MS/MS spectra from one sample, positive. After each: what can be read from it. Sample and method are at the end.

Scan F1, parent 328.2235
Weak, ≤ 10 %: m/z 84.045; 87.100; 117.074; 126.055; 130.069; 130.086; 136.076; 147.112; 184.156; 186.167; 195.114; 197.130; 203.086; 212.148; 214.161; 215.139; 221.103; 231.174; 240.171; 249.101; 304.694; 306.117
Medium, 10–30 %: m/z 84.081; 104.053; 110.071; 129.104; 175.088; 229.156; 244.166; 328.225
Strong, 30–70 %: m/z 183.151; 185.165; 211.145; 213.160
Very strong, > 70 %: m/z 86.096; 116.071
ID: C16H30N3O4+; most likely C16H29N3O4 as [M+H]+. No structure assigned. Estimated probability 0.95. Retention time: 134 s.
Ranked candidates for C16H29N3O4 [M+H]+: Val-Leu-Pro, CC(C)CC(NC(=O)C(N)C(C)C)C(=O)N1CCCC1C(=O)O (0.04); Leu-Val-Pro, CC(C)CC(N)C(=O)NC(C(=O)N1CCCC1C(=O)O)C(C)C (0.04); Val-Ile-Pro, CCC(C)C(NC(=O)C(N)C(C)C)C(=O)N1CCCC1C(=O)O (0.03); Ile-Val-Pro, CCC(C)C(N)C(=O)NC(C(=O)N1CCCC1C(=O)O)C(C)C (0.03); other (0.86)
Annotated peaks: m/z 328.225 C16H30N3O4+ precursor; m/z 244.166 C11H22N3O3+ loss of C5H8O; m/z 229.156 C14H19N3+•; m/z 215.139 C10H19N2O3+; m/z 213.160 C11H21N2O2+; m/z 211.145 C11H19N2O2+; m/z 195.114 C10H15N2O2+; m/z 185.165 C10H21N2O+; m/z 147.112 C6H15N2O2+; m/z 136.076 C8H10NO+; m/z 130.086 C6H12NO2+; m/z 116.071 C5H10NO2+; m/z 110.071 C5H8N3+; m/z 86.096 C5H12N+; m/z 84.081 C5H10N+; m/z 84.045 C4H6NO+

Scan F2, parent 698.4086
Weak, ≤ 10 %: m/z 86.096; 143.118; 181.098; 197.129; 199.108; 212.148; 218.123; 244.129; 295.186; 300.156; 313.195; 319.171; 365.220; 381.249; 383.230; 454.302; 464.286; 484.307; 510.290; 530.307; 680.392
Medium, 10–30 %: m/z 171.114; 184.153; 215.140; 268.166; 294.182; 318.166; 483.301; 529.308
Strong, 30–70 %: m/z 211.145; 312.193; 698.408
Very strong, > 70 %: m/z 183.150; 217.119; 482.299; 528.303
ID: C32H56N7O10+; most likely C32H55N7O10 as [M+H]+. No structure assigned. Likely class: Polypeptides. Estimated probability 0.98. Retention time: 144 s.
Annotated peaks: m/z 698.408 C32H56N7O10+ precursor; m/z 294.182 C15H24N3O3+; m/z 268.166 C13H22N3O3+; m/z 215.140 C10H19N2O3+; m/z 211.145 C11H19N2O2+; m/z 199.108 C9H15N2O3+; m/z 183.150 C10H19N2O+; m/z 181.098 C9H13N2O2+; m/z 171.114 C8H15N2O2+; m/z 143.118 C7H15N2O+; m/z 86.096 C5H12N+

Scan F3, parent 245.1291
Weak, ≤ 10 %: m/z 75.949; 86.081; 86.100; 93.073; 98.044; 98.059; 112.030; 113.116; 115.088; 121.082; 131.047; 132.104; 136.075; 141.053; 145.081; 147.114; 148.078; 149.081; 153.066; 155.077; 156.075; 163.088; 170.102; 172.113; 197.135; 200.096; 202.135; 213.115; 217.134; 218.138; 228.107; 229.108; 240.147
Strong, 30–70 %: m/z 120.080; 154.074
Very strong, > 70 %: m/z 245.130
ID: Composition C14H17N2O2+; not identified further. Likely class: Carboxylic acids and derivatives. Estimated probability 1.00. Retention time: 154 s.
Annotated peaks: m/z 245.130 C14H17N2O2+ precursor; m/z 217.134 C13H17N2O+ loss of CO; m/z 172.113 C12H14N+ loss of C2H3NO2; m/z 154.074 C7H10N2O2+•; m/z 153.066 C7H9N2O2+ loss of C7H8; m/z 120.080 C8H10N+; m/z 98.059 C5H8NO+

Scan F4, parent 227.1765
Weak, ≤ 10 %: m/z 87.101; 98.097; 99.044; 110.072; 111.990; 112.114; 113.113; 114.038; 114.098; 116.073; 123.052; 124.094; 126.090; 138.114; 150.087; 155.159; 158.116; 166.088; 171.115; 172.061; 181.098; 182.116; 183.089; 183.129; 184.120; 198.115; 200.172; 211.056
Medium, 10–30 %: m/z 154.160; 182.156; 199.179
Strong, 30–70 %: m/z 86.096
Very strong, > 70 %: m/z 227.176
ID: Composition C12H23N2O2+; not identified further. Likely class: Carboxylic acids and derivatives. Estimated probability 0.97. Retention time: 171 s.
Ranked candidates: Cyclo(L-leucyl-leucyl), CC(C)CC1NC(=O)C(CC(C)C)NC1=O as [M+H]+ (0.14); Leucylleucine, CC(C)CC(N)C(=O)NC(CC(C)C)C(=O)O as [M+H-H2O]+ (0.11); Cyclo-(Leu-Ile), CCC(C)C1N=C(O)C(CC(C)C)N=C1O as [M+H]+ (0.09); other (0.66)
Annotated peaks: m/z 227.176 C12H23N2O2+ precursor; m/z 154.160 C10H20N+ loss of C2H3NO2; m/z 99.044 C5H7O2+; m/z 86.096 C5H12N+

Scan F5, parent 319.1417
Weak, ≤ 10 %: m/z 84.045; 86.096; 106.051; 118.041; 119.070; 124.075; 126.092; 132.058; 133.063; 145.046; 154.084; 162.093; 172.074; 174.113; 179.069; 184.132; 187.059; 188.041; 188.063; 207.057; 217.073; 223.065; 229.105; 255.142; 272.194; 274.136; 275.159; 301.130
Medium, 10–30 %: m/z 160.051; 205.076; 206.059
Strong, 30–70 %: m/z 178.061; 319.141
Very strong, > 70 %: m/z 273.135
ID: C15H19N4O4+; most likely C15H18N4O4 as [M+H]+. No structure assigned. Estimated probability 0.96. Retention time: 173 s.
Annotated peaks: m/z 319.141 C15H19N4O4+ precursor; m/z 273.135 C14H17N4O2+ loss of CH2O2; m/z 206.059 C14H8NO+; m/z 205.076 C14H9N2+; m/z 178.061 C8H8N3O2+; m/z 160.051 C8H6N3O+

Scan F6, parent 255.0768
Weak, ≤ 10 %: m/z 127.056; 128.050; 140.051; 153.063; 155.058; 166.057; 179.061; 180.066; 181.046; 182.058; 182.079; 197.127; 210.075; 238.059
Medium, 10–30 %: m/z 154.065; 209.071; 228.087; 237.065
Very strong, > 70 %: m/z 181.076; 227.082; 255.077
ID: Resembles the [M+H]+ spectrum of 11-Hydroxycanthin-6-one (O=c1cccc2c1c1cc[nH]c3ccc(=O)n2c31, m/z 237.0659); the precursor differs by +H2O. 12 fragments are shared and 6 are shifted. Ion formula C14H11N2O3+. Treat the relationship as a lead only. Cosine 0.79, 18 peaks. Retention time: 190 s.
Annotated peaks: m/z 255.077 C14H11N2O3+ precursor; m/z 237.065 C14H9N2O2+ loss of H2O; m/z 227.082 C13H11N2O2+ loss of CO; m/z 209.071 C13H9N2O+ loss of CH2O2; m/z 181.076 C12H9N2+ loss of C2H2O3; m/z 179.061 C12H7N2+ loss of C2H4O3; m/z 154.065 C11H8N+; m/z 128.050 C9H6N+

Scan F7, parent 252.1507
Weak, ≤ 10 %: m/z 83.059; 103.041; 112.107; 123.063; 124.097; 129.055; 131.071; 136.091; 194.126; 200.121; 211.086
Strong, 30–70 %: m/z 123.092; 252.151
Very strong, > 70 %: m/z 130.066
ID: C16H18N3+; most likely C16H17N3 as [M+H]+. No structure assigned. Likely class: Indoles and derivatives. Estimated probability 0.98. Retention time: 204 s.
Annotated peaks: m/z 252.151 C16H18N3+ precursor; m/z 130.066 C9H8N+; m/z 123.092 C7H11N2+

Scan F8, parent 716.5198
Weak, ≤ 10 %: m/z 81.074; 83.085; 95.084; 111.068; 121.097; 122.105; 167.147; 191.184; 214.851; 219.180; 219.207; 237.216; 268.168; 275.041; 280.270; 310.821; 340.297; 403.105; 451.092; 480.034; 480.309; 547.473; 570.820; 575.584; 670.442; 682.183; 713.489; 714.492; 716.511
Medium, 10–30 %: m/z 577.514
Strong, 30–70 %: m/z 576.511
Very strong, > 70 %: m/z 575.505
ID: C39H75NO8P+; most likely C39H74NO8P as [M+H]+. No structure assigned. Estimated probability 0.94. Retention time: 301 s.
Annotated peaks: m/z 576.511 C33H71NO4P+; m/z 575.505 C37H67O4+; m/z 83.085 C6H11+

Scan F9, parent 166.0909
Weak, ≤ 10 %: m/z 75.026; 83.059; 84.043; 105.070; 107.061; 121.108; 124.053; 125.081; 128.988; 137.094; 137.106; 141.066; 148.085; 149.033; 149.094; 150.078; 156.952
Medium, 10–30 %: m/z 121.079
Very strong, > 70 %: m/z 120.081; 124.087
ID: No confident match or formula. Retention time: 401 s.

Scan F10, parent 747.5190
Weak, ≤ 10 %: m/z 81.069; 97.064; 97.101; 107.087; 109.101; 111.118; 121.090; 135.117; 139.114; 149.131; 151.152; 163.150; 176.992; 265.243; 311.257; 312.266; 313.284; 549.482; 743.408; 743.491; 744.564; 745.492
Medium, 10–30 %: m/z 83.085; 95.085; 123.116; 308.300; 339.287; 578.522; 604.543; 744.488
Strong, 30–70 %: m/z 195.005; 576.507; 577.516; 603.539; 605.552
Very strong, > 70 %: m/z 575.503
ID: C40H76O10P+; most likely C40H75O10P as [M+H]+. No structure assigned. Likely class: Glycerophospholipids. Estimated probability 0.92. Retention time: 440 s.
Annotated peaks: m/z 605.552 C39H73O4+; m/z 604.543 C39H72O4+•; m/z 603.539 C39H71O4+; m/z 577.516 C37H69O4+; m/z 576.507 C37H68O4+•; m/z 575.503 C37H67O4+; m/z 311.257 C19H35O3+; m/z 195.005 C5H8O6P+; m/z 135.117 C10H15+; m/z 109.101 C8H13+; m/z 97.101 C7H13+; m/z 97.064 C6H9O+; m/z 95.085 C7H11+; m/z 83.085 C6H11+; m/z 81.069 C6H9+

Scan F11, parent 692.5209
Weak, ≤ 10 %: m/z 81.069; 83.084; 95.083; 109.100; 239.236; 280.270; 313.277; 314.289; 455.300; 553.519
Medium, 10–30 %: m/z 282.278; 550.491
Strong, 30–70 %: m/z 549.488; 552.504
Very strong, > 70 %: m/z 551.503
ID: phosphatidylethanolamine; PE 32:0; C37H74NO8P; [M+H]+. Retention time: 504 s.
Annotated peaks: m/z 553.519 C35H69O4+; m/z 551.503 C35H67O4+; m/z 549.488 C35H65O4+; m/z 282.278 C18H36NO+

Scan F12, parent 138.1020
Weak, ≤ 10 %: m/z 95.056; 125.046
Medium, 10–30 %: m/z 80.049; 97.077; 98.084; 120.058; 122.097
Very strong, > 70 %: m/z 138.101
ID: Unknown. Retention time: 586 s.

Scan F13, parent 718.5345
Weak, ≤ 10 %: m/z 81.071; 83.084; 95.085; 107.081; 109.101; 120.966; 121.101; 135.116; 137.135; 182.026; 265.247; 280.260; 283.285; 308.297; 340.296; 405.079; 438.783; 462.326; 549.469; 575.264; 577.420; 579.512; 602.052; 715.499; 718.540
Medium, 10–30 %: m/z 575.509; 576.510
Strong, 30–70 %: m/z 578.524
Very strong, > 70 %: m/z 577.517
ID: C39H77NO8P+; most likely C39H76NO8P as [M+H]+. No structure assigned. Likely class: Glycerophospholipids. Estimated probability 0.94. Retention time: 594 s.
Annotated peaks: m/z 718.540 C39H77NO8P+ precursor; m/z 579.512 C33H72O5P+; m/z 578.524 C33H73NO4P+; m/z 577.517 C37H69O4+; m/z 577.420 C31H62O7P+; m/z 576.510 C33H71NO4P+; m/z 308.297 C20H38NO+; m/z 135.116 C10H15+; m/z 81.071 C6H9+

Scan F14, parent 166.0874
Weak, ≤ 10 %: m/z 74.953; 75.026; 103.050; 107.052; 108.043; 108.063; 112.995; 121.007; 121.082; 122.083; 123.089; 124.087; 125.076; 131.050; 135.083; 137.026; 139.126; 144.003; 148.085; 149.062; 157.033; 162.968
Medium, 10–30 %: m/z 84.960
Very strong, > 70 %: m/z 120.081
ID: C9H12NO2+; most likely C9H11NO2 as [M+H]+. No structure assigned. Estimated probability 0.97. Retention time: 666 s.
Ranked candidates: Phenylalanine, NC(Cc1ccccc1)C(=O)O as [M+H]+ (0.26); Cinnamic acid, O=C(O)C=Cc1ccccc1 as [M+NH4]+ (0.14); other (0.60)
Annotated peaks: m/z 120.081 C8H10N+ loss of CH2O2

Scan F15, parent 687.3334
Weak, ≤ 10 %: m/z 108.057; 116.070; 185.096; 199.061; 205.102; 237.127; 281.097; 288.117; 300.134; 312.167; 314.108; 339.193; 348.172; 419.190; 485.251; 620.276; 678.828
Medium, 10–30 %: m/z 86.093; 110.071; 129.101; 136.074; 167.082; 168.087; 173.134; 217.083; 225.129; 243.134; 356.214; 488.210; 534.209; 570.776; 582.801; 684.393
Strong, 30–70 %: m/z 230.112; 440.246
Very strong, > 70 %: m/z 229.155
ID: Formula only (level 4): C35H40F2N10O3, [M+H]+. Retention time: 675 s.
Annotated peaks: m/z 312.167 C14H18N9+; m/z 243.134 C12H15N6+; m/z 229.155 C11H21N2O3+; m/z 173.134 C10H18FO+; m/z 116.070 C5H10NO2+; m/z 110.071 C5H8N3+

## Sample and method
Source: Escherichia coli
Acquired on: maXis 4G
Preparation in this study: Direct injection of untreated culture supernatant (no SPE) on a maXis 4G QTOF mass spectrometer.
Sample: material: culture supernatant; setting: American Gut bloom isolates; method: direct injection, maXis 4G; extract: untreated, no SPE
Study: AMG Bloom Attack untreated supernatant
